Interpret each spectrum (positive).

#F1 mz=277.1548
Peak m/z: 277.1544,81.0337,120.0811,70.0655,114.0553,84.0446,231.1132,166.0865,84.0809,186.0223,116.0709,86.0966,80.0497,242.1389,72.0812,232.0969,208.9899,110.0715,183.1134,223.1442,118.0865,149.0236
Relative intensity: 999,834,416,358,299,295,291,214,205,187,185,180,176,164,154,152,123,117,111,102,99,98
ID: Best ion formula, uncertain: C15H21N2O3+. Confidence 0.63. RT = 64 s

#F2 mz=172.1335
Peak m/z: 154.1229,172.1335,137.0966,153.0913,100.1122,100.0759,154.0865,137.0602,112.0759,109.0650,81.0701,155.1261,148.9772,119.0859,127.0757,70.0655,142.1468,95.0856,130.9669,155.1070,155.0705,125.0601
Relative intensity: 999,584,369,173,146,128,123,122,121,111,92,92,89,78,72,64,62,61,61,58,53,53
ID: Ion formula C9H18NO2+; adduct and structure open. Confidence 1.00. RT = 64 s

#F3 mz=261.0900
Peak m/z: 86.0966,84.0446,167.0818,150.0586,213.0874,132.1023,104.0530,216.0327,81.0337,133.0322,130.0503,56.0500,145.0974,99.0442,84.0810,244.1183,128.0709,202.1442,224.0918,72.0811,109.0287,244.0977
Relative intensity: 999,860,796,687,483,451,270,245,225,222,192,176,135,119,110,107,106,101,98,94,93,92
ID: C10H16N2O4S, [M+H]+: PyroGlu-Met or an isomer (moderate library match). CSCCC(NC(=O)C1CCC(=O)N1)C(=O)O. RT = 65 s

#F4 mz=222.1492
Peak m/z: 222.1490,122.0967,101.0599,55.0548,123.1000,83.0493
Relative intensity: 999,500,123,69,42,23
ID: Ion formula C13H20NO2+; adduct and structure open. Confidence 1.00. RT = 70 s.
Chance of each structure for C13H20NO2 [M]+: Cc1cc(C)[n+](CCCCC(=O)O)c(C)c1 (in silico) 14% | none of these 86%

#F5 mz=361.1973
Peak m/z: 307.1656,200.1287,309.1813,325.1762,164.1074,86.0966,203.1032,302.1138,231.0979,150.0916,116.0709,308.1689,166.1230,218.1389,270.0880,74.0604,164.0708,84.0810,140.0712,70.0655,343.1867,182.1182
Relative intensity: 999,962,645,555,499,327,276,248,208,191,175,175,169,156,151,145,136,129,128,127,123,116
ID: Likely formula C16H28N2O7 ([M+H]+, ion C16H29N2O7+). Confidence 0.81. RT = 71 s

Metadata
Source: Homo sapiens
MS platform: Q Exactive
Preparation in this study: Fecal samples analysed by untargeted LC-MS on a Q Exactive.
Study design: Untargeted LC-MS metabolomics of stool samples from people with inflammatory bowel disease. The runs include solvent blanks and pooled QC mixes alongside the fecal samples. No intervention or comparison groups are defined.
Clinical group: inflammatory bowel disease
Material: feces
Data set: IBD Stool Samples Metabolomics
MassIVE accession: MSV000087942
